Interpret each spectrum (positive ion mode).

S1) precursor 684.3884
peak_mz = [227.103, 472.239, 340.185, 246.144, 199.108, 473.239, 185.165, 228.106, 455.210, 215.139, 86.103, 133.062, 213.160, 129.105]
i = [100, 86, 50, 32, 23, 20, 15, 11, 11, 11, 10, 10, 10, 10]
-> Likely formula C31H53N7O10 ([M+H]+, ion C31H54N7O10+). Estimated probability 0.96. Eluted at 3.4 min.

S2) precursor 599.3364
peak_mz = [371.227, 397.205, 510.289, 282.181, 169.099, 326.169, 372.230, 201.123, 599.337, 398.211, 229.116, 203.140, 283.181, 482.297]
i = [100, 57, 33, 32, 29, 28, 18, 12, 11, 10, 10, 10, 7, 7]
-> Main product ions: 482.297 C23H40N5O6+, 397.205 C13H29N6O8+, 282.181 C14H24N3O3+, 201.123 C9H17N2O3+. Likely formula C27H46N6O9 ([M+H]+, ion C27H47N6O9+). Estimated probability 0.93. Eluted at 3.5 min.

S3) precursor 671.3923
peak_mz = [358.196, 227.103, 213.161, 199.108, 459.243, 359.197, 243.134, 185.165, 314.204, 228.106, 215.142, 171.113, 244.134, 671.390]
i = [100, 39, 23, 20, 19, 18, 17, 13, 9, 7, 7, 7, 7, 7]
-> Main product ions: 243.134 C11H19N2O4+, 213.161 C11H21N2O2+, 199.108 C9H15N2O3+. Likely formula C31H54N6O10 ([M+H]+, ion C31H55N6O10+). Estimated probability 0.93. Eluted at 3.7 min.

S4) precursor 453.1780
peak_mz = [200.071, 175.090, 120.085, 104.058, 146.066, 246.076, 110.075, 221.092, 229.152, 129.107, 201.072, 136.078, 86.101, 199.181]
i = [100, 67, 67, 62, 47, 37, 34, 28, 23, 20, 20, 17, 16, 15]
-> Assigned ions: 175.090 C7H15N2OS+, 120.085 C5H14NS+. Likely formula C20H28N4O6S ([M+H]+, ion C20H29N4O6S+). Estimated probability 0.91. Eluted at 3.9 min.
Ranked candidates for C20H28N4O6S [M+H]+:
23% CSCCC(NC(C)=O)C(=O)NC(CC(N)=O)C(=O)NC(Cc1ccccc1)C(=O)O (in silico)
77% other

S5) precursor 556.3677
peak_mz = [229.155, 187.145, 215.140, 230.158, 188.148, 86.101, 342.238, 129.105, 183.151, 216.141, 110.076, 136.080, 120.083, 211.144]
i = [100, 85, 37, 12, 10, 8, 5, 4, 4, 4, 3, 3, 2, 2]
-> Assigned ions: 229.155 C11H21N2O3+, 215.140 C10H19N2O3+, 187.145 C9H19N2O2+. Likely formula C27H49N5O7 ([M+H]+, ion C27H50N5O7+). Class: Polypeptides. Estimated probability 0.99. Eluted at 4.0 min.

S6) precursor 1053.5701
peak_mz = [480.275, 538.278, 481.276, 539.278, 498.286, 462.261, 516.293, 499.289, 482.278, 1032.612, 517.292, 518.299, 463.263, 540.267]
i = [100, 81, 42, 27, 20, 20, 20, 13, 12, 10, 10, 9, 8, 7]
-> Best ion formula, uncertain: C52H90N2NaO14S2+. Estimated probability 0.65. Eluted at 4.3 min.

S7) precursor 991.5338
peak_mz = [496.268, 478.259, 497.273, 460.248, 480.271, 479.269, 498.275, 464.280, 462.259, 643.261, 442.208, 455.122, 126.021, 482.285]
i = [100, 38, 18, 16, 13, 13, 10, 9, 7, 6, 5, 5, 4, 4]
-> Composition C52H83N2O12S2+; not identified further. This ion alone may not settle the call. Estimated probability 0.91. Eluted at 4.4 min.

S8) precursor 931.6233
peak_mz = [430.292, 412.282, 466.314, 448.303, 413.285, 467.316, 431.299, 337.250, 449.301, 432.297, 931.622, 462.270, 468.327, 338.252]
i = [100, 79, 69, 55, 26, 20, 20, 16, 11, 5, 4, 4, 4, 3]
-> Composition C52H87N2O12+; not identified further. Class: Steroids and steroid derivatives. Estimated probability 1.00. Eluted at 5.0 min.

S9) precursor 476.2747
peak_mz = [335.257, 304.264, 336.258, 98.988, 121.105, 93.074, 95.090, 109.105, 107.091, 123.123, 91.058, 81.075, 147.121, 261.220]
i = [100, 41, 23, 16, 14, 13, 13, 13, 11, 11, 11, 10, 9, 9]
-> Main product ions: 335.257 C21H35O3+, 304.264 C20H34NO+. Level 3: LPE 18:3 | C23H42NO7P | [M+H]+. Eluted at 6.1 min.

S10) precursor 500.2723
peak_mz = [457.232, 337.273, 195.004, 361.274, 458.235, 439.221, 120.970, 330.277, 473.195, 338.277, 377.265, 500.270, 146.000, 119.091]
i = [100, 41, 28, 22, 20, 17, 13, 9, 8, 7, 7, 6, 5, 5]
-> Composition C23H44NNaO7P+; not identified further. Class: Glycerophospholipids. Estimated probability 0.99. Eluted at 6.3 min.

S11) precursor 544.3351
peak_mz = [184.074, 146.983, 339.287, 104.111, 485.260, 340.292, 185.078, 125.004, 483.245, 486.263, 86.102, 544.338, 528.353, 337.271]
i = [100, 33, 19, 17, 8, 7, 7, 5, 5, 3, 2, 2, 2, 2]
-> Fragment formulas: 339.287 C19H40NaO3+, 146.983 C4H4O4P+. Composition C26H52NNaO7P+; not identified further. Estimated probability 0.95. Eluted at 6.7 min.

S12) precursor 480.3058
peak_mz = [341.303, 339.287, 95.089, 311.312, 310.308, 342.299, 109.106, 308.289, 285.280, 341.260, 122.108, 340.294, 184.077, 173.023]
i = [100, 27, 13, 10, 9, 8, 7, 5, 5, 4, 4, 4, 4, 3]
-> Composition C23H47NO7P+; not identified further. Estimated probability 0.97. Eluted at 7.0 min.

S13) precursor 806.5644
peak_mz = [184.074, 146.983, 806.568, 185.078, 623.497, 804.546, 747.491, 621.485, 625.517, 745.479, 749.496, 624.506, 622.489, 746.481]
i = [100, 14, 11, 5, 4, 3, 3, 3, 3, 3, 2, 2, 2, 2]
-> Likely formula C46H80NO8P ([M+H]+, ion C46H81NO8P+). Estimated probability 0.94. Eluted at 8.9 min.

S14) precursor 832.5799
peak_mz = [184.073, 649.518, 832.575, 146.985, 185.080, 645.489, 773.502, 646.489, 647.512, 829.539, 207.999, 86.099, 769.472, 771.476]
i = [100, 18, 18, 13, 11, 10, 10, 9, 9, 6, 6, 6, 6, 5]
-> Fragments: 185.080 C9H13O4+, 184.073 C5H15NO4P+. Likely formula C48H82NO8P ([M+H]+, ion C48H83NO8P+). Estimated probability 0.97. Eluted at 9.4 min.

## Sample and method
Sample origin: Mus musculus
Acquired on: maXis 4G
Study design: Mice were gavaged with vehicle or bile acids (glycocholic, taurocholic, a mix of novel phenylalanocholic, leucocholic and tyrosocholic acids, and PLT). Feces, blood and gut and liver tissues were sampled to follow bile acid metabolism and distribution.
Extract: methanol-water (7:3)
Material: duodenum
Treatment: glycocholic acid gavage
Dataset: Bile acids gavage experiment
Accession: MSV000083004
